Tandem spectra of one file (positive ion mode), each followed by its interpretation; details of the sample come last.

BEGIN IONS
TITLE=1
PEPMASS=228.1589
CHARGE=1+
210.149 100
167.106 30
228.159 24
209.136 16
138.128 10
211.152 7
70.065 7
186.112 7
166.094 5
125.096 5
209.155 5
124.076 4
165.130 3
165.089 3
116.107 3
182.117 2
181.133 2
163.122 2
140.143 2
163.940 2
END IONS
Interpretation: Ion C12H22NO3+, likely [M+H]+ of C12H21NO3; structure open. Retention time: 2.4 min.
Peaks: 70.065: C4H8N+; 125.096: C8H13O+; 138.128: C9H16N+ loss of C3H6O3; 167.106: C10H15O2+ loss of C2H7NO; 186.112: C9H16NO3+ loss of C3H6; 210.149: C12H20NO2+ loss of H2O; 228.159: C12H22NO3+ precursor

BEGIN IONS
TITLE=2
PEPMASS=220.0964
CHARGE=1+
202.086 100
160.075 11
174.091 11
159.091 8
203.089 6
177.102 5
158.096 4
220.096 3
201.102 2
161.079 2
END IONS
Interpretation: Ion formula C12H14NO3+; adduct and structure open. Retention time: 2.7 min.
Peaks: 158.096: C11H12N+ loss of CH2O3; 160.075: C10H10NO+ loss of C2H4O2; 174.091: C11H12NO+ loss of CH2O2; 202.086: C12H12NO2+ loss of H2O; 220.096: C12H14NO3+ precursor

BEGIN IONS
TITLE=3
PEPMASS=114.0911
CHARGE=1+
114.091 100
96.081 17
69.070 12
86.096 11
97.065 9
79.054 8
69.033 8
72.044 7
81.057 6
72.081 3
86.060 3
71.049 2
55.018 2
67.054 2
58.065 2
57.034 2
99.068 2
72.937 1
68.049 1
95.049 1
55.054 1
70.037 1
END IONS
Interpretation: Ion formula C6H12NO+; adduct and structure open. Retention time: 2.7 min.
Peaks: 55.018: C3H3O+ loss of C3H9N; 55.054: C4H7+ loss of C2H5NO; 57.034: C3H5O+ loss of C3H7N; 58.065: C3H8N+ loss of C3H4O; 67.054: C5H7+ loss of CH5NO; 68.049: C4H6N+ loss of C2H6O; 69.033: C4H5O+ loss of C2H7N; 69.070: C5H9+ loss of CH3NO; 71.049: C4H7O+ loss of C2H5N; 72.044: C3H6NO+ loss of C3H6; 72.081: C4H10N+ loss of C2H2O; 79.054: C6H7+ loss of H2O + NH3; 86.060: C4H8NO+ loss of C2H4; 86.096: C5H12N+ loss of CO; 96.081: C6H10N+ loss of H2O; 97.065: C6H9O+ loss of NH3; 114.091: C6H12NO+ precursor

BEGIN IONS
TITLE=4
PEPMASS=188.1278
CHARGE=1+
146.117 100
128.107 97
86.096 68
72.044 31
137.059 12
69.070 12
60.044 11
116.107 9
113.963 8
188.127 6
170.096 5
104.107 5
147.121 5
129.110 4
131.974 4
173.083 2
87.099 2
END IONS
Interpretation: Ion C9H18NO3+, likely [M+H]+ of C9H17NO3; structure open. Likely class: Carboxylic acids and derivatives. Retention time: 2.6 min.
Chance of each structure for C9H17NO3 [M+H]+: 5-acetamidopentyl acetate, CC(=O)NCCCCCOC(C)=O: 0.28; none of these: 0.72
Peaks: 60.044: C2H6NO+; 69.070: C5H9+; 72.044: C3H6NO+; 86.096: C5H12N+; 104.107: C5H14NO+ loss of C4H4O2; 116.107: C6H14NO+ loss of C3H4O2; 128.107: C7H14NO+ loss of C2H4O2; 146.117: C7H16NO2+ loss of C2H2O; 188.127: C9H18NO3+ precursor

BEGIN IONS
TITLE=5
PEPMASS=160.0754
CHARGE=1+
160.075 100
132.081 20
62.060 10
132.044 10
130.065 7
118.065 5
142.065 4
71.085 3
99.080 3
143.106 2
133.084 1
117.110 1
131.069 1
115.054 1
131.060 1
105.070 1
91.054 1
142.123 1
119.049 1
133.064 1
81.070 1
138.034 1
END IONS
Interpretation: Ion formula C10H10NO+; adduct and structure open. Retention time: 2.5 min.
Peaks: 91.054: C7H7+ loss of C3H3NO; 105.070: C8H9+ loss of C2HNO; 115.054: C9H7+ loss of CH3NO; 118.065: C8H8N+ loss of C2H2O; 130.065: C9H8N+ loss of CH2O; 132.044: C8H6NO+ loss of C2H4; 132.081: C9H10N+ loss of CO; 142.065: C10H8N+ loss of H2O; 160.075: C10H10NO+ precursor

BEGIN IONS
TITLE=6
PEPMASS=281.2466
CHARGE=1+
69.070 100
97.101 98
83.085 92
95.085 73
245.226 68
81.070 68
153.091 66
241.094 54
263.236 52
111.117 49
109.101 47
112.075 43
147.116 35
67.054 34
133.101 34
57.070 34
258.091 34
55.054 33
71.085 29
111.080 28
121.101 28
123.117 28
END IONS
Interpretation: Ion formula C18H33O2+; adduct and structure open. Likely class: Fatty Acyls. Retention time: 2.4 min.
Peaks: 55.054: C4H7+; 57.070: C4H9+; 67.054: C5H7+; 69.070: C5H9+; 71.085: C5H11+; 81.070: C6H9+; 83.085: C6H11+; 95.085: C7H11+; 97.101: C7H13+; 109.101: C8H13+; 111.080: C7H11O+; 111.117: C8H15+; 121.101: C9H13+; 123.117: C9H15+; 133.101: C10H13+; 147.116: C11H15+; 153.091: C9H13O2+; 245.226: C18H29+ loss of 2 H2O; 263.236: C18H31O+ loss of H2O

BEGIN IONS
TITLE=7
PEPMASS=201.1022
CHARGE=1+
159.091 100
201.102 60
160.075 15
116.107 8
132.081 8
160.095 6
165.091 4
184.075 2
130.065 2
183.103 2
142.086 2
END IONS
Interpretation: Ion formula C12H13N2O+; adduct and structure open. Retention time: 2.4 min.
Peaks: 132.081: C9H10N+ loss of C3H3NO; 159.091: C10H11N2+ loss of C2H2O; 160.075: C10H10NO+ loss of C2H3N; 201.102: C12H13N2O+ precursor

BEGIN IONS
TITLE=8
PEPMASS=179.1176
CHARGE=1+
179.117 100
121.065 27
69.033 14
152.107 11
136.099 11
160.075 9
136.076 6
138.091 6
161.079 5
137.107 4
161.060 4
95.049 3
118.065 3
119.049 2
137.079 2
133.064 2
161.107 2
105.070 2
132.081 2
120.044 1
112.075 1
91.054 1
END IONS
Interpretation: Ion formula C10H15N2O+; adduct and structure open. Retention time: 2.5 min.
Peaks: 69.033: C4H5O+; 95.049: C6H7O+ loss of C4H8N2; 105.070: C8H9+ loss of C2H6N2O; 112.075: C6H10NO+ loss of C4H5N; 118.065: C8H8N+ loss of C2H7NO; 119.049: C8H7O+ loss of C2H8N2; 120.044: C7H6NO+ loss of C3H9N; 121.065: C8H9O+ loss of C2H6N2; 132.081: C9H10N+ loss of CH5NO; 133.064: C9H9O+ loss of CH6N2; 136.076: C8H10NO+ loss of C2H5N; 136.099: C8H12N2+•; 137.107: C8H13N2+ loss of C2H2O; 138.091: C8H12NO+ loss of C2H3N; 152.107: C9H14NO+ loss of HCN; 161.107: C10H13N2+ loss of H2O; 179.117: C10H15N2O+ precursor

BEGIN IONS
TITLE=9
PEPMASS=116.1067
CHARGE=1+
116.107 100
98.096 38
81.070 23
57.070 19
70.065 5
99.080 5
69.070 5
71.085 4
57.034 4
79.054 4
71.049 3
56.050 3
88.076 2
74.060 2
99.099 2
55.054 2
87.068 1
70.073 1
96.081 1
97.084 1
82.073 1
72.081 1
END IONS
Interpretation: Ion formula C6H14NO+; adduct and structure open. Retention time: 2.4 min.
Peaks: 56.050: C3H6N+ loss of C3H8O; 57.034: C3H5O+ loss of C3H9N; 57.070: C4H9+ loss of C2H5NO; 69.070: C5H9+ loss of CH5NO; 70.065: C4H8N+ loss of C2H6O; 71.049: C4H7O+ loss of C2H7N; 71.085: C5H11+ loss of CH3NO; 74.060: C3H8NO+ loss of C3H6; 81.070: C6H9+ loss of H2O + NH3; 88.076: C4H10NO+ loss of C2H4; 98.096: C6H12N+ loss of H2O; 99.080: C6H11O+ loss of NH3; 116.107: C6H14NO+ precursor

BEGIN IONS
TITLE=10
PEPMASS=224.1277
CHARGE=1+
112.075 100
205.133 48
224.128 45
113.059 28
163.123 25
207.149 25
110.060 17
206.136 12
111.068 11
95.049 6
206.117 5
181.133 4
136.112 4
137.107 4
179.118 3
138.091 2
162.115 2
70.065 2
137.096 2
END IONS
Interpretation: Ion formula C12H18NO3+; adduct and structure open. Retention time: 2.5 min.
Peaks: 95.049: C6H7O+; 110.060: C6H8NO+; 112.075: C6H10NO+; 113.059: C6H9O2+; 206.117: C12H16NO2+ loss of H2O; 224.128: C12H18NO3+ precursor

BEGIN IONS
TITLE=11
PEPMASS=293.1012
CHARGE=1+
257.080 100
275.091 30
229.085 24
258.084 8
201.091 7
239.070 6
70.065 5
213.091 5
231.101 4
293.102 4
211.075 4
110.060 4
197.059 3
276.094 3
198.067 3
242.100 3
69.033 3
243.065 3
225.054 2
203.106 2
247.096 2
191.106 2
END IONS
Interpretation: Putatively Altenuene (C15H16O6, [M+H]+): COc1cc(O)c2c(c1)C1=CC(O)C(O)CC1(C)OC2=O. Belongs to Organoheterocyclic compounds > Benzopyrans. Retention time: 2.4 min.
Peaks: 69.033: C4H5O+; 191.106: C12H15O2+; 197.059: C13H9O2+ loss of C2H8O4; 201.091: C13H13O2+ loss of C2H4O4; 203.106: C13H15O2+ loss of C2H2O4; 211.075: C14H11O2+ loss of CH6O4; 213.091: C14H13O2+ loss of CH4O4; 225.054: C14H9O3+ loss of CH8O3; 229.085: C14H13O3+ loss of CH2O2 + H2O; 231.101: C14H15O3+ loss of CH2O3; 239.070: C15H11O3+ loss of 3 H2O; 257.080: C15H13O4+ loss of 2 H2O; 275.091: C15H15O5+ loss of H2O; 293.102: C15H17O6+ precursor

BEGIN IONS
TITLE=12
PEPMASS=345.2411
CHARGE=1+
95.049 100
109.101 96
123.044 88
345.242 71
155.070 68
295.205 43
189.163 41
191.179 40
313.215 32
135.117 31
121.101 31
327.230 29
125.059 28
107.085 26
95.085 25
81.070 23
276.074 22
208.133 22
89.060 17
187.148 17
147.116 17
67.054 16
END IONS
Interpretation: Ion formula C22H33O3+; adduct and structure open. Likely class: Prenol lipids. Retention time: 2.4 min.
Peaks: 67.054: C5H7+; 81.070: C6H9+; 95.049: C6H7O+; 95.085: C7H11+; 107.085: C8H11+; 109.101: C8H13+; 121.101: C9H13+; 123.044: C7H7O2+; 125.059: C7H9O2+; 135.117: C10H15+; 147.116: C11H15+; 155.070: C8H11O3+; 187.148: C14H19+; 189.163: C14H21+; 191.179: C14H23+; 295.205: C21H27O+ loss of CH6O2; 313.215: C21H29O2+ loss of CH4O; 327.230: C22H31O2+ loss of H2O; 345.242: C22H33O3+ precursor

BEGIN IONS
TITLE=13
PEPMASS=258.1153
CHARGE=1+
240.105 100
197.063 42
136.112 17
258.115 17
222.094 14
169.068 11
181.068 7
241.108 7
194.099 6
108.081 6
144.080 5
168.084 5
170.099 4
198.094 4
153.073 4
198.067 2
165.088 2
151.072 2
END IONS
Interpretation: Best ion formula, uncertain: C12H20NO3S+. Retention time: 2.6 min.
Peaks: 108.081: C7H10N+; 136.112: C9H14N+; 144.080: C10H10N+; 168.084: C9H14NS+ loss of C3H6O3; 169.068: C9H13OS+ loss of C3H7NO2; 170.099: C9H16NS+ loss of C3H4O3; 181.068: C10H13OS+ loss of C2H7NO2; 194.099: C11H16NS+ loss of CH2O2 + H2O; 197.063: C10H13O2S+ loss of C2H7NO; 222.094: C12H16NOS+ loss of 2 H2O; 240.105: C12H18NO2S+ loss of H2O; 258.115: C12H20NO3S+ precursor

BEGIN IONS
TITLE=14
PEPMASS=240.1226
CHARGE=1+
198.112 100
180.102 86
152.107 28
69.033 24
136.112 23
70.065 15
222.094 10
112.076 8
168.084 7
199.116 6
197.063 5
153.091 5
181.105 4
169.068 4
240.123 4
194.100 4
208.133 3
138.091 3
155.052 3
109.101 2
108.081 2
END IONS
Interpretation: Ion C12H18NO4+, likely [M+H]+ of C12H17NO4; structure open. Retention time: 2.5 min.
Peaks: 69.033: C4H5O+; 70.065: C4H8N+; 112.076: C6H10NO+; 136.112: C9H14N+; 152.107: C9H14NO+ loss of C3H4O3; 153.091: C9H13O2+ loss of C3H5NO2; 180.102: C10H14NO2+ loss of C2H4O2; 198.112: C10H16NO3+ loss of C2H2O; 240.123: C12H18NO4+ precursor

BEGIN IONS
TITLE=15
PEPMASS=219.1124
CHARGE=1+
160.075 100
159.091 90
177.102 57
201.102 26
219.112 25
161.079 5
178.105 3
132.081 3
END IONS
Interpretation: Ion formula C12H15N2O2+; adduct and structure open. Likely class: Indoles and derivatives. Retention time: 2.6 min.
Peaks: 159.091: C10H11N2+ loss of C2H4O2; 160.075: C10H10NO+ loss of C2H5NO; 177.102: C10H13N2O+ loss of C2H2O; 201.102: C12H13N2O+ loss of H2O; 219.112: C12H15N2O2+ precursor

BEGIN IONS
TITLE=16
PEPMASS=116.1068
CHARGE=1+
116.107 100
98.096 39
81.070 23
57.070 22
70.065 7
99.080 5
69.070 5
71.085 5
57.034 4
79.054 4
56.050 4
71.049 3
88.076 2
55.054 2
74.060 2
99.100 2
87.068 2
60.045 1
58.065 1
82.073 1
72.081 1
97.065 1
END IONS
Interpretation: Ion formula C6H14NO+; adduct and structure open. Retention time: 2.6 min.
Peaks: 55.054: C4H7+ loss of C2H7NO; 56.050: C3H6N+ loss of C3H8O; 57.034: C3H5O+ loss of C3H9N; 57.070: C4H9+ loss of C2H5NO; 69.070: C5H9+ loss of CH5NO; 70.065: C4H8N+ loss of C2H6O; 71.049: C4H7O+ loss of C2H7N; 71.085: C5H11+ loss of CH3NO; 74.060: C3H8NO+ loss of C3H6; 81.070: C6H9+ loss of H2O + NH3; 88.076: C4H10NO+ loss of C2H4; 98.096: C6H12N+ loss of H2O; 99.080: C6H11O+ loss of NH3; 116.107: C6H14NO+ precursor

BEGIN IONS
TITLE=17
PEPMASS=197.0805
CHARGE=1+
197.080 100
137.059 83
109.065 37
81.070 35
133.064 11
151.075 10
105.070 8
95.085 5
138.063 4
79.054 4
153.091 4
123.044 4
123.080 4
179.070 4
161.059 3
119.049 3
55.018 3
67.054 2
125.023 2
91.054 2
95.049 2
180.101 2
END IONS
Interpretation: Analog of Terrein (CCCC1CC(=O)C(=O)C1=O); mass difference +42.0106, +C2H2O. (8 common, 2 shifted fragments) Ion C10H13O4+, neutral C10H12O4. Suggests an acetyl group added. The formula is firmer than the structure. Retention time: 2.6 min.
Peaks: 79.054: C6H7+; 81.070: C6H9+; 91.054: C7H7+; 95.049: C6H7O+; 109.065: C7H9O+ loss of C3H4O3; 119.049: C8H7O+ loss of C2H6O3; 123.080: C8H11O+ loss of C2H2O3; 133.064: C9H9O+ loss of CH2O2 + H2O; 137.059: C8H9O2+ loss of C2H4O2; 151.075: C9H11O2+ loss of CH2O2; 161.059: C10H9O2+ loss of 2 H2O; 179.070: C10H11O3+ loss of H2O; 197.080: C10H13O4+ precursor

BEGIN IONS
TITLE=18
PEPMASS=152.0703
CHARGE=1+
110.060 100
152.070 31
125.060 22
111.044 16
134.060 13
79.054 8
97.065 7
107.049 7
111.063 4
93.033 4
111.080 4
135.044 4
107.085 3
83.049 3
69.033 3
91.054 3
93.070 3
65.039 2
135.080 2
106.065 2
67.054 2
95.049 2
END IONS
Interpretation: Ion formula C8H10NO2+; adduct and structure open. Retention time: 2.5 min.
Peaks: 79.054: C6H7+ loss of C2H3NO2; 97.065: C6H9O+ loss of C2HNO; 107.049: C7H7O+ loss of CH3NO; 110.060: C6H8NO+ loss of C2H2O; 111.044: C6H7O2+ loss of C2H3N; 125.060: C7H9O2+ loss of HCN; 134.060: C8H8NO+ loss of H2O; 152.070: C8H10NO2+ precursor

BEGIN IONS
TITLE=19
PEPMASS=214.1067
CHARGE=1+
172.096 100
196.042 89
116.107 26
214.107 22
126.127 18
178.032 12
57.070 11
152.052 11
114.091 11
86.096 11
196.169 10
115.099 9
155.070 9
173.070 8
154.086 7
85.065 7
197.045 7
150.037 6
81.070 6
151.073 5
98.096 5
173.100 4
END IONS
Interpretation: Ion formula C10H16NO4+; adduct and structure open. Retention time: 2.6 min.
Peaks: 57.070: C4H9+; 81.070: C6H9+; 85.065: C5H9O+; 86.096: C5H12N+; 98.096: C6H12N+; 114.091: C6H12NO+; 116.107: C6H14NO+ loss of C4H2O3; 126.127: C8H16N+ loss of C2O4; 154.086: C8H12NO2+ loss of C2H4O2; 155.070: C8H11O3+ loss of C2H5NO; 172.096: C8H14NO3+ loss of C2H2O; 214.107: C10H16NO4+ precursor

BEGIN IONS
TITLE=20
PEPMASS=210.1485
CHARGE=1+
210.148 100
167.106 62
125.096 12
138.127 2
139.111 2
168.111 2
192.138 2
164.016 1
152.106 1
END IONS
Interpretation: Ion formula C12H20NO2+; adduct and structure open. Retention time: 2.5 min.
Peaks: 125.096: C8H13O+ loss of C4H7NO; 167.106: C10H15O2+ loss of C2H5N; 210.148: C12H20NO2+ precursor

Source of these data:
Organism or sample type: Alternaria
MS platform: Q Exactive
Preparation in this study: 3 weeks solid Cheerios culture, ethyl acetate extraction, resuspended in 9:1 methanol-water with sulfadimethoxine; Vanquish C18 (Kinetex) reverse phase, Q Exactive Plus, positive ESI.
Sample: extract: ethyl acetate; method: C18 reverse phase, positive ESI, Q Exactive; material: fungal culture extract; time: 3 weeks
Data set: Chemical and Genetic Fungal Diversity
Tags: LCMS, ALTERNARIA
